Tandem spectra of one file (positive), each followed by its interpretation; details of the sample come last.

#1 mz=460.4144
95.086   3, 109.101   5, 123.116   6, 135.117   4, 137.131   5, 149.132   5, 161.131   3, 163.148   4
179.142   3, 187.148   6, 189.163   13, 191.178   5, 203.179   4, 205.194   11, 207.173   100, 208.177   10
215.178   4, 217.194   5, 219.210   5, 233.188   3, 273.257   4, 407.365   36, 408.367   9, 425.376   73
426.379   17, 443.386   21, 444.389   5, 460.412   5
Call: C30H54NO2+; most likely C30H50O2 as [M+NH4]+. No structure assigned. Confidence 0.99. tR 16.8 min.
Peak formulas, by exact mass: 460.412 = precursor; 443.386 = C30H51O2+ (NH3 lost); 425.376 = C30H49O+ (H2O + NH3 lost); 407.365 = C30H47+ (2 H2O + NH3 lost); 219.210 = C16H27+; 217.194 = C16H25+; 215.178 = C16H23+; 207.173 = C14H23O+; 205.194 = C15H25+; 187.148 = C14H19+; 137.131 = C10H17+; 109.101 = C8H13+

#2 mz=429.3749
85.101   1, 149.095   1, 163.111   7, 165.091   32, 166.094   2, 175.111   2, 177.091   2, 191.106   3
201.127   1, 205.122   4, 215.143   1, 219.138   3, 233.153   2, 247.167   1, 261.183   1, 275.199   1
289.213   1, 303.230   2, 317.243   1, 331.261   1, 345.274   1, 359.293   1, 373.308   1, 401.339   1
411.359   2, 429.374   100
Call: Ion formula C29H49O2+; adduct and structure open. Likely class: Prenol lipids. Confidence 0.99. tR 16.5 min.
Possible structures (probability): Cc1c(C)c2c(c(C)c1O)C=CC(C)(CCCC(C)CCCC(C)CCCC(C)C)O2 as [M+H]+ (12%); Tocopherylquinone, CC1=C(C)C(=O)C(CCC(C)(O)CCCC(C)CCCC(C)CCCC(C)C)=C(C)C1=O as [M+H-H2O]+ (9%); Cc1c(C)c2c(c(C)c1O)CCC(C)(CCCC(C)CCCC(C)CCCC(C)(C)O)O2 as [M+H-H2O]+ (4%); 13-hydroxy-alpha-tocopherol, Cc1c(C)c2c(c(C)c1O)CCC(C)(CCCC(C)CCCC(C)CCCC(C)CO)O2 as [M+H-H2O]+ (3%); none of these (72%)
Peak formulas, by exact mass: 429.374 = precursor; 411.359 = C29H47O+ (H2O lost); 303.230 = C20H31O2+; 289.213 = C19H29O2+; 233.153 = C15H21O2+; 219.138 = C14H19O2+; 205.122 = C13H17O2+; 191.106 = C12H15O2+; 177.091 = C11H13O2+; 175.111 = C12H15O+; 165.091 = C10H13O2+; 163.111 = C11H15O+; 149.095 = C10H13O+

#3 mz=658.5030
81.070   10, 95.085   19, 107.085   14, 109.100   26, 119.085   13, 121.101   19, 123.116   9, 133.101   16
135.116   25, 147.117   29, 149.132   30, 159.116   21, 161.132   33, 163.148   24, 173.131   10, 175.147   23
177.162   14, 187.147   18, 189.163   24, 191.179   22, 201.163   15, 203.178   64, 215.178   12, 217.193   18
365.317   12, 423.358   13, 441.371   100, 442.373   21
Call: C40H68NO6+; most likely C40H64O6 as [M+NH4]+. No structure assigned. Confidence 0.93. tR 16.7 min.
Peak formulas, by exact mass: 441.371 = C30H49O2+; 423.358 = C30H47O+; 365.317 = C27H41+; 217.193 = C16H25+; 215.178 = C16H23+; 201.163 = C15H21+; 187.147 = C14H19+; 177.162 = C13H21+; 175.147 = C13H19+; 173.131 = C13H17+; 159.116 = C12H15+; 147.117 = C11H15+; 133.101 = C10H13+; 119.085 = C9H11+; 109.100 = C8H13+; 107.085 = C8H11+; 95.085 = C7H11+; 81.070 = C6H9+

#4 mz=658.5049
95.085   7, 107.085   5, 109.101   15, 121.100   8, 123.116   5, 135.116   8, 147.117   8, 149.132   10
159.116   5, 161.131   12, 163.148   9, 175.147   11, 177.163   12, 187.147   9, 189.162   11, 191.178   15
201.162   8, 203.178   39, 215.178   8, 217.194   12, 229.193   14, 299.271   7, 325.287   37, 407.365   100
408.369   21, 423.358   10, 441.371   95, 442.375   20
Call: C40H68NO6+; most likely C40H64O6 as [M+NH4]+. No structure assigned. Confidence 0.95. tR 16.9 min.
Peak formulas, by exact mass: 441.371 = C30H49O2+; 423.358 = C30H47O+; 407.365 = C30H47+; 325.287 = C24H37+; 299.271 = C22H35+; 229.193 = C17H25+; 217.194 = C16H25+; 215.178 = C16H23+; 201.162 = C15H21+; 187.147 = C14H19+; 177.163 = C13H21+; 175.147 = C13H19+; 159.116 = C12H15+; 147.117 = C11H15+; 109.101 = C8H13+; 107.085 = C8H11+; 95.085 = C7H11+

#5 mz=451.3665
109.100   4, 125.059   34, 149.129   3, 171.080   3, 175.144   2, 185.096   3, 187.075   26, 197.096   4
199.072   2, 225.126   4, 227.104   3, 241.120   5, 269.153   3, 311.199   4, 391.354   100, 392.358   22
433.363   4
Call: Unknown. tR 16.6 min.

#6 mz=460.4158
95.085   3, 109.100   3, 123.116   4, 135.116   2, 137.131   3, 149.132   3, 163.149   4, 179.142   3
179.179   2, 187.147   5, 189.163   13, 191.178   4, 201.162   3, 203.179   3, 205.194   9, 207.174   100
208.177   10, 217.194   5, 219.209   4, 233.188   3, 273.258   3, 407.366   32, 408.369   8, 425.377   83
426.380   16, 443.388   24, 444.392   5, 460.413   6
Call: Ion formula C30H54NO2+; adduct and structure open. Confidence 0.99. tR 16.8 min.
Peak formulas, by exact mass: 460.413 = precursor; 443.388 = C30H51O2+ (NH3 lost); 425.377 = C30H49O+ (H2O + NH3 lost); 407.366 = C30H47+ (2 H2O + NH3 lost); 219.209 = C16H27+; 217.194 = C16H25+; 207.174 = C14H23O+; 205.194 = C15H25+; 187.147 = C14H19+

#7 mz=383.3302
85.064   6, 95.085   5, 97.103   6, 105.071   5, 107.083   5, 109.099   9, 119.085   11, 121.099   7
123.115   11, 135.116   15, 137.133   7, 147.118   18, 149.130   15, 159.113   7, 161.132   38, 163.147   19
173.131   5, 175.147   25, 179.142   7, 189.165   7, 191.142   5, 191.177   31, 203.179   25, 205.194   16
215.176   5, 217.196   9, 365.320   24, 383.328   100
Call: Ion formula C27H43O+; adduct and structure open. Confidence 0.99. tR 17.0 min.
Peak formulas, by exact mass: 383.328 = precursor; 365.320 = C27H41+ (H2O lost); 217.196 = C16H25+; 205.194 = C15H25+; 191.142 = C13H19O+; 179.142 = C12H19O+; 175.147 = C13H19+; 173.131 = C13H17+; 147.118 = C11H15+; 137.133 = C10H17+; 119.085 = C9H11+; 109.099 = C8H13+; 105.071 = C8H9+; 95.085 = C7H11+; 85.064 = C5H9O+

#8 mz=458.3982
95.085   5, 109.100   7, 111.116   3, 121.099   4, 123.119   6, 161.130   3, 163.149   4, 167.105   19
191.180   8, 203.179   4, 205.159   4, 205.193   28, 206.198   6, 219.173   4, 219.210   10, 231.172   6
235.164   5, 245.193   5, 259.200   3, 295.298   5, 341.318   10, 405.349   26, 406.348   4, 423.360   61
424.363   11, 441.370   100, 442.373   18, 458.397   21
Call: Ion formula C30H52NO2+; adduct and structure open. Confidence 1.00. tR 16.7 min.
Peak formulas, by exact mass: 458.397 = precursor; 441.370 = C30H49O2+ (NH3 lost); 423.360 = C30H47O+ (H2O + NH3 lost); 406.348 = C29H44N+ (CH8O2 lost); 405.349 = C30H45+ (2 H2O + NH3 lost); 341.318 = C25H41+; 295.298 = C20H39O+; 231.172 = C16H23O+; 219.210 = C16H27+; 219.173 = C15H23O+; 205.193 = C15H25+; 167.105 = C10H15O2+; 109.100 = C8H13+; 95.085 = C7H11+

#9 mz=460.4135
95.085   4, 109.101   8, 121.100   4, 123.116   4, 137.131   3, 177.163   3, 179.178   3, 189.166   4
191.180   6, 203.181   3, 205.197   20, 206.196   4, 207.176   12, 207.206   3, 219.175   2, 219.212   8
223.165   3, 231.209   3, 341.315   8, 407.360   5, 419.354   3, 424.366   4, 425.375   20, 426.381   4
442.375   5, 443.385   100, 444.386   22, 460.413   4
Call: C30H54NO2+; most likely C30H50O2 as [M+NH4]+. No structure assigned. Confidence 0.95. tR 16.6 min.
Peak formulas, by exact mass: 460.413 = precursor; 443.385 = C30H51O2+ (NH3 lost); 425.375 = C30H49O+ (H2O + NH3 lost); 219.212 = C16H27+; 207.176 = C14H23O+; 205.197 = C15H25+; 109.101 = C8H13+; 95.085 = C7H11+

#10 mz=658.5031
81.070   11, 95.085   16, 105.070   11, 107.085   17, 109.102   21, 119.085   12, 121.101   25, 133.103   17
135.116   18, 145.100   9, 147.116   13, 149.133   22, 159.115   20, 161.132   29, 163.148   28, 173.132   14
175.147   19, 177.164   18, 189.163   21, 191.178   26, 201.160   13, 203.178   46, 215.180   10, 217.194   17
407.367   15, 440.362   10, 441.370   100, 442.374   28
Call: C40H68NO6+; most likely C40H64O6 as [M+NH4]+. No structure assigned. Confidence 0.93. tR 16.7 min.
Peak formulas, by exact mass: 441.370 = C30H49O2+; 407.367 = C30H47+; 217.194 = C16H25+; 215.180 = C16H23+; 177.164 = C13H21+; 175.147 = C13H19+; 173.132 = C13H17+; 159.115 = C12H15+; 147.116 = C11H15+; 145.100 = C11H13+; 133.103 = C10H13+; 119.085 = C9H11+; 109.102 = C8H13+; 107.085 = C8H11+; 105.070 = C8H9+; 95.085 = C7H11+; 81.070 = C6H9+

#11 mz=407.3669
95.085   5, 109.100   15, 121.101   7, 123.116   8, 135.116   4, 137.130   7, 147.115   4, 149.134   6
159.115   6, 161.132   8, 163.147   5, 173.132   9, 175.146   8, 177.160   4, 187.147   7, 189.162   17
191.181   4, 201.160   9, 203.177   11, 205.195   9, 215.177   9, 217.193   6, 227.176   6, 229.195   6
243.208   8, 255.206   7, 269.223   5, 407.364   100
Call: Ion formula C30H47+; adduct and structure open. Possibly formed in the source. Confidence 0.97. tR 16.8 min.
Peak formulas, by exact mass: 407.364 = precursor; 269.223 = C20H29+; 243.208 = C18H27+; 229.195 = C17H25+; 217.193 = C16H25+; 215.177 = C16H23+; 205.195 = C15H25+; 187.147 = C14H19+; 175.146 = C13H19+; 173.132 = C13H17+; 159.115 = C12H15+; 147.115 = C11H15+; 109.100 = C8H13+; 95.085 = C7H11+

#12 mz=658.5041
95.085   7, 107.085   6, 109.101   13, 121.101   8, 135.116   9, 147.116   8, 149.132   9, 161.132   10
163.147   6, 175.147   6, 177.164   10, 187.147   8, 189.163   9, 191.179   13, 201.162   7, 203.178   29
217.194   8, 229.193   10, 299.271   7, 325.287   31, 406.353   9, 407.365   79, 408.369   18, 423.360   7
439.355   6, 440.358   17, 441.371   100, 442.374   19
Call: C40H68NO6+; most likely C40H64O6 as [M+NH4]+. No structure assigned. Confidence 0.94. tR 16.9 min.
Peak formulas, by exact mass: 441.371 = C30H49O2+; 439.355 = C30H47O2+; 423.360 = C30H47O+; 407.365 = C30H47+; 406.353 = C22H48NO5+; 325.287 = C24H37+; 299.271 = C22H35+; 229.193 = C17H25+; 217.194 = C16H25+; 201.162 = C15H21+; 187.147 = C14H19+; 177.164 = C13H21+; 175.147 = C13H19+; 147.116 = C11H15+; 109.101 = C8H13+; 107.085 = C8H11+; 95.085 = C7H11+

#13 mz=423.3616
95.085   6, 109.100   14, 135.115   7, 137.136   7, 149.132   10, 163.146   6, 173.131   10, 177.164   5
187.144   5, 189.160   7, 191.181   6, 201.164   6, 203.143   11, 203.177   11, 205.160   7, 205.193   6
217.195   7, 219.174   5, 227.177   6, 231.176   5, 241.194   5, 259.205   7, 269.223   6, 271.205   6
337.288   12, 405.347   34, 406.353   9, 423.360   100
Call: Ion formula C30H47O+; adduct and structure open. Confidence 0.99. tR 16.6 min.
Peak formulas, by exact mass: 423.360 = precursor; 405.347 = C30H45+ (H2O lost); 337.288 = C25H37+ (C5H10O lost); 271.205 = C19H27O+; 269.223 = C20H29+; 259.205 = C18H27O+; 241.194 = C18H25+; 231.176 = C16H23O+; 227.177 = C17H23+; 219.174 = C15H23O+; 217.195 = C16H25+; 205.193 = C15H25+; 205.160 = C14H21O+; 203.143 = C14H19O+; 201.164 = C15H21+; 177.164 = C13H21+; 173.131 = C13H17+; 109.100 = C8H13+; 95.085 = C7H11+

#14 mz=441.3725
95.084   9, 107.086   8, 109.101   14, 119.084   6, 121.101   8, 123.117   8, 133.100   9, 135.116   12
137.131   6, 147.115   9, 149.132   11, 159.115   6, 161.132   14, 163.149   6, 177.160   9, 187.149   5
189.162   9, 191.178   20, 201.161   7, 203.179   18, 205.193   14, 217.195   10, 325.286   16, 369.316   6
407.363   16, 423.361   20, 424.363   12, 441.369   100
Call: Ion formula C30H49O2+; adduct and structure open. Likely class: Prenol lipids. Confidence 1.00. tR 16.9 min.
Peak formulas, by exact mass: 441.369 = precursor; 423.361 = C30H47O+ (H2O lost); 369.316 = C26H41O+ (C4H8O lost); 325.286 = C24H37+; 217.195 = C16H25+; 205.193 = C15H25+; 201.161 = C15H21+; 187.149 = C14H19+; 159.115 = C12H15+; 147.115 = C11H15+; 137.131 = C10H17+; 133.100 = C10H13+; 119.084 = C9H11+; 109.101 = C8H13+; 107.086 = C8H11+; 95.084 = C7H11+

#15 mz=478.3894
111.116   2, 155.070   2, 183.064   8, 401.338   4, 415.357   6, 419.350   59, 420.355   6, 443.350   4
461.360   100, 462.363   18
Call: Best ion formula, uncertain: C29H52NO4+. Confidence 0.53. tR 16.6 min.
Peak formulas, by exact mass: 461.360 = C29H49O4+ (NH3 lost); 419.350 = C27H47O3+ (C2H5NO lost); 415.357 = C28H47O2+ (CH5NO2 lost); 183.064 = C9H11O4+

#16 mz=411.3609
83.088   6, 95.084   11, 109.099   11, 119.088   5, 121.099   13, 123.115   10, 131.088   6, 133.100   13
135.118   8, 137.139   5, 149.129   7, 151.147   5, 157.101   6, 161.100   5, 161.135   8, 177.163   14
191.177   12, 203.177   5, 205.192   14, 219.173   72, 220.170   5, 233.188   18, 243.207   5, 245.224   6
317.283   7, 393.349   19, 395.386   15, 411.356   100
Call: Ion formula C29H47O+; adduct and structure open. Confidence 0.95. tR 16.8 min.
Peak formulas, by exact mass: 411.356 = precursor; 393.349 = C29H45+ (H2O lost); 317.283 = C22H37O+ (C7H10 lost); 245.224 = C18H29+; 233.188 = C16H25O+; 219.173 = C15H23O+; 177.163 = C13H21+; 157.101 = C12H13+; 151.147 = C11H19+; 133.100 = C10H13+; 95.084 = C7H11+

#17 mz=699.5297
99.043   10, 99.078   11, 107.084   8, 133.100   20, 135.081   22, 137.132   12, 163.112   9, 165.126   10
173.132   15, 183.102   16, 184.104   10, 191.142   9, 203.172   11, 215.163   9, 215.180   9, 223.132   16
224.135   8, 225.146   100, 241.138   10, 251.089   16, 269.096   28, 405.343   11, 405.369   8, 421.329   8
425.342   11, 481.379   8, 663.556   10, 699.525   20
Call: Ion formula C42H71N2O6+; adduct and structure open. This ion alone may not settle the call. Confidence 0.93. tR 16.9 min.
Peak formulas, by exact mass: 699.525 = precursor; 481.379 = C31H49N2O2+; 425.342 = C29H45O2+; 269.096 = C20H13O+; 251.089 = C13H15O5+; 241.138 = C8H21N2O6+; 223.132 = C13H19O3+; 215.180 = C16H23+; 215.163 = C12H23O3+; 191.142 = C13H19O+; 183.102 = C10H15O3+; 173.132 = C13H17+; 165.126 = C11H17O+; 163.112 = C11H15O+; 137.132 = C10H17+; 135.081 = C9H11O+; 133.100 = C10H13+; 107.084 = C8H11+; 99.043 = C5H7O2+

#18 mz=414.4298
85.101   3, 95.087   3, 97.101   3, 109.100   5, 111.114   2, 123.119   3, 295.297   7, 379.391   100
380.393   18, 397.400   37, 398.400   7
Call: C26H56NO2+; most likely C26H52O2 as [M+NH4]+. No structure assigned. Likely class: Fatty Acyls. Confidence 0.99. tR 16.9 min.
Peak formulas, by exact mass: 398.400 = C25H52NO2+ (CH4 lost); 397.400 = C26H53O2+ (NH3 lost); 379.391 = C26H51O+ (H2O + NH3 lost); 109.100 = C8H13+

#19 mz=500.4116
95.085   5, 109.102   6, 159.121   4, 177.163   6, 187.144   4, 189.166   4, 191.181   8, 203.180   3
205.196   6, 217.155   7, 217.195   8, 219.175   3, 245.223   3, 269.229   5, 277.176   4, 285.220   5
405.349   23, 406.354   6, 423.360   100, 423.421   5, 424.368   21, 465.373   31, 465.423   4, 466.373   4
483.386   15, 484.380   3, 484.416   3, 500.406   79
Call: C32H54NO3+; most likely C32H50O3 as [M+NH4]+. No structure assigned. Confidence 0.96. tR 16.6 min.
Peak formulas, by exact mass: 500.406 = precursor; 483.386 = C32H51O3+ (NH3 lost); 465.373 = C32H49O2+ (H2O + NH3 lost); 423.360 = C30H47O+ (C2H7NO2 lost); 405.349 = C30H45+ (C2H9NO3 lost); 285.220 = C20H29O+; 269.229 = C20H29+; 217.195 = C16H25+; 205.196 = C15H25+; 177.163 = C13H21+; 109.102 = C8H13+; 95.085 = C7H11+

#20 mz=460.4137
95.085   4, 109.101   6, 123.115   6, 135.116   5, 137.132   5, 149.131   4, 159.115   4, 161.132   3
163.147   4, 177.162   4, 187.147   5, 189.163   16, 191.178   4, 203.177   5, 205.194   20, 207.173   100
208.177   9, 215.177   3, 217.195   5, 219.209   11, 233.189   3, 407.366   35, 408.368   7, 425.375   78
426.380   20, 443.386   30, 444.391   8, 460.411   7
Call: Ion formula C30H54NO2+; adduct and structure open. Confidence 0.99. tR 16.8 min.
Peak formulas, by exact mass: 460.411 = precursor; 443.386 = C30H51O2+ (NH3 lost); 425.375 = C30H49O+ (H2O + NH3 lost); 407.366 = C30H47+ (2 H2O + NH3 lost); 219.209 = C16H27+; 217.195 = C16H25+; 207.173 = C14H23O+; 205.194 = C15H25+; 187.147 = C14H19+; 137.132 = C10H17+; 109.101 = C8H13+; 95.085 = C7H11+

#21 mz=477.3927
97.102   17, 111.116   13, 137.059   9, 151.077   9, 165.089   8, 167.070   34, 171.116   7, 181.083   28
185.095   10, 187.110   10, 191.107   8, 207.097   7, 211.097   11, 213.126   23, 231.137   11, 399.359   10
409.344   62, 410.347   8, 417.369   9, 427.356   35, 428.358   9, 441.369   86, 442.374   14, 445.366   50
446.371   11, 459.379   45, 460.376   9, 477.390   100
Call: Ion formula C30H53O4+; adduct and structure open. Likely class: Prenol lipids. Confidence 0.97. tR 16.8 min.
Peak formulas, by exact mass: 477.390 = precursor; 459.379 = C30H51O3+ (H2O lost); 445.366 = C29H49O3+ (CH4O lost); 441.369 = C30H49O2+ (2 H2O lost); 427.356 = C29H47O2+ (CH6O2 lost); 417.369 = C28H49O2+ (C2H4O2 lost); 409.344 = C29H45O+ (CH8O3 lost); 399.359 = C28H47O+ (C2H6O3 lost); 231.137 = C15H19O2+; 213.126 = C15H17O+; 211.097 = C11H15O4+; 191.107 = C12H15O2+; 187.110 = C13H15O+; 185.095 = C13H13O+; 181.083 = C10H13O3+; 171.116 = C13H15+; 167.070 = C9H11O3+; 165.089 = C10H13O2+; 137.059 = C8H9O2+; 111.116 = C8H15+; 97.102 = C7H13+

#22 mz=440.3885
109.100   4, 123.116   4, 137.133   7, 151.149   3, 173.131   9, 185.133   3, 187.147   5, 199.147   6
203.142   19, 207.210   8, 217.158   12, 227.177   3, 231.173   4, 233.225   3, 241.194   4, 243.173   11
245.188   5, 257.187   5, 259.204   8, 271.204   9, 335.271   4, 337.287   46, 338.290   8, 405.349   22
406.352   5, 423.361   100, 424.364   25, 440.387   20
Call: C30H50NO+; most likely C30H46O as [M+NH4]+. No structure assigned. Confidence 0.93. tR 16.8 min.
Peak formulas, by exact mass: 440.387 = precursor; 423.361 = C30H47O+ (NH3 lost); 405.349 = C30H45+ (H2O + NH3 lost); 337.287 = C25H37+; 271.204 = C19H27O+; 259.204 = C18H27O+; 257.187 = C18H25O+; 245.188 = C17H25O+; 243.173 = C17H23O+; 241.194 = C18H25+; 231.173 = C16H23O+; 217.158 = C15H21O+; 207.210 = C15H27+; 203.142 = C14H19O+; 199.147 = C15H19+; 187.147 = C14H19+; 173.131 = C13H17+; 137.133 = C10H17+

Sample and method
Source given for the study: eudicotyledons
Acquired on: Maxis II q-TOF
Preparation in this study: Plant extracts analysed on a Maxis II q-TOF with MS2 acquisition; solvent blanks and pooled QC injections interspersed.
Title: Various plant parts
Keywords: Euphorbia, LC-MS
